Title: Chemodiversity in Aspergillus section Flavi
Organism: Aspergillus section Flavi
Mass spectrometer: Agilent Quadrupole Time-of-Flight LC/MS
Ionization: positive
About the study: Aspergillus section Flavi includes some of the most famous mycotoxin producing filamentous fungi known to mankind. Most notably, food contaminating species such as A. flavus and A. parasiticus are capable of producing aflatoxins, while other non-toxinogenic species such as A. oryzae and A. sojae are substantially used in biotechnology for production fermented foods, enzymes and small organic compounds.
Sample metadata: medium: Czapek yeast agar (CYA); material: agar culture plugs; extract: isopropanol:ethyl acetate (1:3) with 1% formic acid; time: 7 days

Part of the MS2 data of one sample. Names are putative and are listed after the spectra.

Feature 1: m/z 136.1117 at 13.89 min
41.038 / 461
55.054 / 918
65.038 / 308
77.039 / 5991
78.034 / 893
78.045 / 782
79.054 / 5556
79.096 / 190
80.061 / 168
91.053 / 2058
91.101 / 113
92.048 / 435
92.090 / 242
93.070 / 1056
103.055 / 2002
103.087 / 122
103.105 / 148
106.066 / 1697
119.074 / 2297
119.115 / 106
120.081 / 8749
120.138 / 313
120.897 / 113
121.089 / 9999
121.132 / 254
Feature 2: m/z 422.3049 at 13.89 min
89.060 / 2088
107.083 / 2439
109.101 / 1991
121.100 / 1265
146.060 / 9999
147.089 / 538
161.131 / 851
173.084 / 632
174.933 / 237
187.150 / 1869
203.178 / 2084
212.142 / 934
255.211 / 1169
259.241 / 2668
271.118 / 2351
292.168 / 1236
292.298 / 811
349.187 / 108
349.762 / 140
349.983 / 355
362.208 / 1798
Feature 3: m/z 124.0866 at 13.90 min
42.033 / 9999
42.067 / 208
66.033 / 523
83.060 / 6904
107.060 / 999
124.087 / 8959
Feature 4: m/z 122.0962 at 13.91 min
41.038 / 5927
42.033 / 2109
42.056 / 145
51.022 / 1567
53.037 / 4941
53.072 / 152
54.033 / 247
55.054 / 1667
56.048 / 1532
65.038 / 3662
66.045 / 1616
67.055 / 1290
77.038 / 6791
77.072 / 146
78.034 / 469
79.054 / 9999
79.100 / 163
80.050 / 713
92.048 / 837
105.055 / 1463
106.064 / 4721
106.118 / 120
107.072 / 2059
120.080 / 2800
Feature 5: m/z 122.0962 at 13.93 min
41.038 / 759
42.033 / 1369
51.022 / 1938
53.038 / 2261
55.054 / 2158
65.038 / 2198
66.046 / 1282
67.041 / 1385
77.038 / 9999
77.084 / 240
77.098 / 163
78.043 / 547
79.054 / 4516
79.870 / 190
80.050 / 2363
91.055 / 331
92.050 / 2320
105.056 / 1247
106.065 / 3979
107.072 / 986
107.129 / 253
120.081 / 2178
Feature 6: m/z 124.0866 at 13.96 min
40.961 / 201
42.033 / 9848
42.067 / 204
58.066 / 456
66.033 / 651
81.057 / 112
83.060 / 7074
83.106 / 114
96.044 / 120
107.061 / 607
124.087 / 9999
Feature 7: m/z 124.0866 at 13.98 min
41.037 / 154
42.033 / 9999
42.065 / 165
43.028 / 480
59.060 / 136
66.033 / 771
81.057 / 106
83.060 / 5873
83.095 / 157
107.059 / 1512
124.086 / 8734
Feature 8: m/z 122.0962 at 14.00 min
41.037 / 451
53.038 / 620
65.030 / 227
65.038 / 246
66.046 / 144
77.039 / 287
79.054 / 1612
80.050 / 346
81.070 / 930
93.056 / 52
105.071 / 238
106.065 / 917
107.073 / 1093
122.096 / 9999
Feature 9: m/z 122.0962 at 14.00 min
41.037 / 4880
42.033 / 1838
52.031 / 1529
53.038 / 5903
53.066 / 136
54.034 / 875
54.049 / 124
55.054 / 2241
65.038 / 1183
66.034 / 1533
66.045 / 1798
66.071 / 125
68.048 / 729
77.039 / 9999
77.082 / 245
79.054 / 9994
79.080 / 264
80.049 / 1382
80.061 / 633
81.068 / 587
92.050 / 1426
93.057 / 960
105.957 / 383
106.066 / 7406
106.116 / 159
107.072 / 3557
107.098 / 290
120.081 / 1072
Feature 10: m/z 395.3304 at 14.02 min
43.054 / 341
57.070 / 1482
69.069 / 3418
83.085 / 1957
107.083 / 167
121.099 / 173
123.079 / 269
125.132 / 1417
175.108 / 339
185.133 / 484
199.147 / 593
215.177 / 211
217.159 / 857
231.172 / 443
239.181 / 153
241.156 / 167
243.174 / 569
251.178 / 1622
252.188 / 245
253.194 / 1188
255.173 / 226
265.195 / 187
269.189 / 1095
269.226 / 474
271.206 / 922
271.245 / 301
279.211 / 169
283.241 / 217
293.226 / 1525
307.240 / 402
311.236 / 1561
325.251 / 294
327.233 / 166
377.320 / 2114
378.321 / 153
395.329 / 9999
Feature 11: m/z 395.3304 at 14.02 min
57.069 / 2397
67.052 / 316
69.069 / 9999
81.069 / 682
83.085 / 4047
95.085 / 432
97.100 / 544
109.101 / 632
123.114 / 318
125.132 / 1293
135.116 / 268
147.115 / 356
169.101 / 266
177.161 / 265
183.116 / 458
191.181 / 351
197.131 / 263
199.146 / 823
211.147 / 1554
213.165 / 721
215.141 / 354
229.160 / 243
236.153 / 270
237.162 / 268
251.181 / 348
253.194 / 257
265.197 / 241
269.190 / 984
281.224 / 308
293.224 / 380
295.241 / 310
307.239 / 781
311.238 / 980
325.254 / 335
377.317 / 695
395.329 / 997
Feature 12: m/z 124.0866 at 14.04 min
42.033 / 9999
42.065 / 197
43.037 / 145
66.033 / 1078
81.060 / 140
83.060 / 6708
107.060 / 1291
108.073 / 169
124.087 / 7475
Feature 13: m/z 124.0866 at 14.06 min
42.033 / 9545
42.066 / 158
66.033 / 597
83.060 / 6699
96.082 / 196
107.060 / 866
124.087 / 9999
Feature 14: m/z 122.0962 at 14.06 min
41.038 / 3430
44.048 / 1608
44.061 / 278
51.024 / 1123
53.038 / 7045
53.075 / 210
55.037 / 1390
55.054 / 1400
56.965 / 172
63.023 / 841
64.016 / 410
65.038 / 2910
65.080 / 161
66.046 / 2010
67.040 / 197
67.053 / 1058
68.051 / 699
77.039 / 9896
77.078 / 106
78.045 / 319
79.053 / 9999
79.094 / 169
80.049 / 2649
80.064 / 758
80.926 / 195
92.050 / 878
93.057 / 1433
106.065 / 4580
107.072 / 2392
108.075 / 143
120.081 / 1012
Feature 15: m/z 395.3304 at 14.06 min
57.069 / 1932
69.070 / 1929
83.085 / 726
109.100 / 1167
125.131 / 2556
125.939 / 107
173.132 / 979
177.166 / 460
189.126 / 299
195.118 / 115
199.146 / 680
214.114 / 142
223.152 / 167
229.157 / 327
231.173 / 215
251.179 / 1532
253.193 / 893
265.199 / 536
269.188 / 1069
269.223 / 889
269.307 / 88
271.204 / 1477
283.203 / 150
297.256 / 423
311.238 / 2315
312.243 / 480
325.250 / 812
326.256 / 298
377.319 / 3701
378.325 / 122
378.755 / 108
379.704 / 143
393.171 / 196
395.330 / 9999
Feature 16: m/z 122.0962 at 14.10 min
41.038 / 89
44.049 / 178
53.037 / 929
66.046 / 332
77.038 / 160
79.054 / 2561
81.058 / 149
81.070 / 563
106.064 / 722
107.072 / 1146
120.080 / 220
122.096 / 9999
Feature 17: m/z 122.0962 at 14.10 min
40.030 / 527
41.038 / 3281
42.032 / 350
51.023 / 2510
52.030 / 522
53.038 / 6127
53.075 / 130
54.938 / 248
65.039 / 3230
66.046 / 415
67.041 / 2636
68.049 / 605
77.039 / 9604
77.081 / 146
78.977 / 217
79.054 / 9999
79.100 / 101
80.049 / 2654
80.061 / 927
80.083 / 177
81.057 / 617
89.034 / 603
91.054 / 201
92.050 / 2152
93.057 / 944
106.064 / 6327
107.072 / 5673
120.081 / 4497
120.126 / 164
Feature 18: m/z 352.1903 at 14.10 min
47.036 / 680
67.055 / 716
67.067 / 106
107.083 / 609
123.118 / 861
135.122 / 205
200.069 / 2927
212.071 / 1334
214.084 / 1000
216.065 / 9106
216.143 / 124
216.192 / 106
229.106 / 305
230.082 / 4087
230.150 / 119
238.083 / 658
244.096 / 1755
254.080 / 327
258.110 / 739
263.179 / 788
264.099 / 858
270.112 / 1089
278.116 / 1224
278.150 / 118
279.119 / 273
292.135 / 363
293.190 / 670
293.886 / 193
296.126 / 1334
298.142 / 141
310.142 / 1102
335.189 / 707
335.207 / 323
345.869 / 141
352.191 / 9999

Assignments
1 (136.1117): Composition C9H14N+; not identified further.
Peaks:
- m/z 41.038 C3H5+
- m/z 55.054 C4H7+
- m/z 77.039 C6H5+
- m/z 78.034 C5H4N+
- m/z 79.054 C6H7+
- m/z 93.070 C7H9+
- m/z 106.066 C7H8N+
- m/z 120.081 C8H10N+
- m/z 121.089 C8H11N+•
2 (422.3049): Composition C28H40NO2+; not identified further.
Chance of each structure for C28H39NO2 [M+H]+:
- CC1CCC2(C)C(CCC3(C)C(C)C(=O)CCC32)C1(C)Cc1c[nH]c2cc(O)ccc12 (0.12)
- other (0.88)
Peaks:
- m/z 109.101 C8H13+
- m/z 146.060 C9H8NO+
- m/z 255.211 C19H27+
- m/z 259.241 C19H31+
- m/z 292.168 C20H22NO+
3 (124.0866): Composition C6H10N3+; not identified further.
Peaks:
- m/z 42.033 C2H4N+
- m/z 83.060 C4H7N2+
- m/z 107.060 C6H7N2+
- m/z 124.087 C6H10N3+ (precursor)
4 (122.0962): C8H12N+; most likely C8H11N as [M+H]+. No structure assigned. Likely class: Pyridines and derivatives.
Chance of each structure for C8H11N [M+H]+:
- 2,4,6-Trimethylpyridine, Cc1cc(C)nc(C)c1 (0.28)
- 2,3,6-trimethylpyridine, Cc1ccc(C)c(C)n1 (0.06)
- 2,3,5-Trimethylpyridine, Cc1cnc(C)c(C)c1 (0.04)
- other (0.62)
Peaks:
- m/z 41.038 C3H5+
- m/z 42.033 C2H4N+
- m/z 51.022 C4H3+
- m/z 55.054 C4H7+
- m/z 65.038 C5H5+
- m/z 67.055 C5H7+
- m/z 77.038 C6H5+
- m/z 78.034 C5H4N+
- m/z 79.054 C6H7+
- m/z 80.050 C5H6N+
- m/z 106.064 C7H8N+
5 (122.0962): C8H12N+; most likely C8H11N as [M+H]+. No structure assigned. Likely class: Pyridines and derivatives. Confidence 0.99.
Chance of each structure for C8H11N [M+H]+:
- 2,4,6-Trimethylpyridine, Cc1cc(C)nc(C)c1 (0.28)
- 2,3,6-trimethylpyridine, Cc1ccc(C)c(C)n1 (0.06)
- 2,3,5-Trimethylpyridine, Cc1cnc(C)c(C)c1 (0.04)
- other (0.62)
Peaks:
- m/z 41.038 C3H5+
- m/z 42.033 C2H4N+
- m/z 51.022 C4H3+
- m/z 53.038 C4H5+
- m/z 55.054 C4H7+
- m/z 65.038 C5H5+
- m/z 77.038 C6H5+
- m/z 79.054 C6H7+
- m/z 80.050 C5H6N+
- m/z 92.050 C6H6N+
- m/z 106.065 C7H8N+
6 (124.0866): Composition C6H10N3+; not identified further.
Peaks:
- m/z 42.033 C2H4N+
- m/z 58.066 C3H8N+
- m/z 66.033 C4H4N+
- m/z 83.060 C4H7N2+
- m/z 107.061 C6H7N2+
- m/z 124.087 C6H10N3+ (precursor)
7 (124.0866): Composition C6H10N3+; not identified further.
Peaks:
- m/z 42.033 C2H4N+
- m/z 66.033 C4H4N+
- m/z 83.060 C4H7N2+
- m/z 107.059 C6H7N2+
- m/z 124.086 C6H10N3+ (precursor)
8 (122.0962): Composition C8H12N+; not identified further. Likely class: Pyridines and derivatives. Confidence 1.00.
Peaks:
- m/z 53.038 C4H5+
- m/z 65.038 C5H5+
- m/z 77.039 C6H5+
- m/z 79.054 C6H7+
- m/z 80.050 C5H6N+
- m/z 81.070 C6H9+
- m/z 106.065 C7H8N+
- m/z 107.073 C7H9N+•
- m/z 122.096 C8H12N+ (precursor)
9 (122.0962): Composition C8H12N+; not identified further. Likely class: Pyridines and derivatives.
Peaks:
- m/z 42.033 C2H4N+
- m/z 53.038 C4H5+
- m/z 54.034 C3H4N+
- m/z 55.054 C4H7+
- m/z 65.038 C5H5+
- m/z 66.034 C4H4N+
- m/z 77.039 C6H5+
- m/z 79.054 C6H7+
- m/z 80.049 C5H6N+
- m/z 92.050 C6H6N+
- m/z 106.066 C7H8N+
- m/z 107.072 C7H9N+•
10 (395.3304): Composition C28H43O+; not identified further.
Peaks:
- m/z 43.054 C3H7+
- m/z 57.070 C4H9+
- m/z 69.069 C5H9+
- m/z 83.085 C6H11+
- m/z 123.079 C8H11O+
- m/z 125.132 C9H17+
- m/z 185.133 C14H17+
- m/z 199.147 C15H19+
- m/z 217.159 C15H21O+
- m/z 243.174 C17H23O+
- m/z 251.178 C19H23+
- m/z 253.194 C19H25+
- m/z 265.195 C20H25+
- m/z 269.189 C19H25O+
- m/z 269.226 C20H29+
- m/z 271.206 C19H27O+
- m/z 279.211 C21H27+
- m/z 283.241 C21H31+
- m/z 293.226 C22H29+
- m/z 307.240 C23H31+
- m/z 311.236 C22H31O+
- m/z 325.251 C23H33O+
- m/z 377.320 C28H41+
- m/z 395.329 C28H43O+ (precursor)
11 (395.3304): Composition C28H43O+; not identified further. Confidence 1.00.
Peaks:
- m/z 57.069 C4H9+
- m/z 69.069 C5H9+
- m/z 81.069 C6H9+
- m/z 83.085 C6H11+
- m/z 95.085 C7H11+
- m/z 109.101 C8H13+
- m/z 125.132 C9H17+
- m/z 183.116 C14H15+
- m/z 211.147 C16H19+
- m/z 269.190 C19H25O+
- m/z 311.238 C22H31O+
- m/z 395.329 C28H43O+ (precursor)
12 (124.0866): Composition C6H10N3+; not identified further. Confidence 1.00.
Peaks:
- m/z 42.033 C2H4N+
- m/z 66.033 C4H4N+
- m/z 83.060 C4H7N2+
- m/z 107.060 C6H7N2+
- m/z 124.087 C6H10N3+ (precursor)
13 (124.0866): Composition C6H10N3+; not identified further.
Peaks:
- m/z 42.033 C2H4N+
- m/z 66.033 C4H4N+
- m/z 83.060 C4H7N2+
- m/z 107.060 C6H7N2+
- m/z 124.087 C6H10N3+ (precursor)
14 (122.0962): Composition C8H12N+; not identified further. Likely class: Pyridines and derivatives. Confidence 1.00.
Peaks:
- m/z 41.038 C3H5+
- m/z 53.038 C4H5+
- m/z 55.054 C4H7+
- m/z 63.023 C5H3+
- m/z 65.038 C5H5+
- m/z 77.039 C6H5+
- m/z 79.053 C6H7+
- m/z 80.049 C5H6N+
- m/z 92.050 C6H6N+
- m/z 93.057 C6H7N+•
- m/z 106.065 C7H8N+
- m/z 107.072 C7H9N+•
15 (395.3304): Composition C28H43O+; not identified further. Confidence 1.00.
Chance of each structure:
- CC(C)C(C)C=CC(C)C1CC=C2C3=C(CCC21C)C1(C)CCC(O)CC1=CC3 as [M+H]+ (0.24)
- Cerevisterol, CC(C)C(C)C=CC(C)C1CCC2C3=CC(O)C4(O)CC(O)CCC4(C)C3CCC21C as [M+H-2H2O]+ (0.05)
- Ergosta-4,6,8,22E-tetraen-11beta-OL, CC(C)C(C)C=CC(C)C1CCC2C3=C(C(O)CC21C)C1(C)CCCC=C1C=C3 as [M+H]+ (0.04)
- 5,6-Epoxyergosterol, CC(C)C(C)C=CC(C)C1CCC2C3=CC4OC45CC(O)CCC5(C)C3CCC21C as [M+H-H2O]+ (0.03)
- other (0.64)
Peaks:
- m/z 57.069 C4H9+
- m/z 69.070 C5H9+
- m/z 83.085 C6H11+
- m/z 109.100 C8H13+
- m/z 125.131 C9H17+
- m/z 173.132 C13H17+
- m/z 189.126 C13H17O+
- m/z 231.173 C16H23O+
- m/z 251.179 C19H23+
- m/z 271.204 C19H27O+
- m/z 297.256 C22H33+
- m/z 325.250 C23H33O+
- m/z 377.319 C28H41+
- m/z 395.330 C28H43O+ (precursor)
16 (122.0962): C8H12N+; most likely C8H11N as [M+H]+. No structure assigned.
Chance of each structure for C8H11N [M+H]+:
- 2,4,6-Trimethylpyridine, Cc1cc(C)nc(C)c1 (0.48)
- 2,3,6-trimethylpyridine, Cc1ccc(C)c(C)n1 (0.06)
- other (0.46)
Peaks:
- m/z 44.049 C2H6N+
- m/z 77.038 C6H5+
- m/z 79.054 C6H7+
- m/z 81.070 C6H9+
- m/z 106.064 C7H8N+
- m/z 107.072 C7H9N+•
- m/z 122.096 C8H12N+ (precursor)
17 (122.0962): Composition C8H12N+; not identified further. Likely class: Pyridines and derivatives. Confidence 1.00.
Peaks:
- m/z 41.038 C3H5+
- m/z 51.023 C4H3+
- m/z 53.038 C4H5+
- m/z 65.039 C5H5+
- m/z 68.049 C4H6N+
- m/z 77.039 C6H5+
- m/z 79.054 C6H7+
- m/z 80.049 C5H6N+
- m/z 92.050 C6H6N+
- m/z 106.064 C7H8N+
- m/z 107.072 C7H9N+•
18 (352.1903): Composition C22H26NO3+; not identified further.
Peaks:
- m/z 67.055 C5H7+
- m/z 212.071 C13H10NO2+
- m/z 216.065 C12H10NO3+
- m/z 230.082 C13H12NO3+
- m/z 244.096 C14H14NO3+
- m/z 263.179 C20H23+
- m/z 270.112 C16H16NO3+
- m/z 278.116 C18H16NO2+
- m/z 293.190 C21H25O+
- m/z 352.191 C22H26NO3+ (precursor)
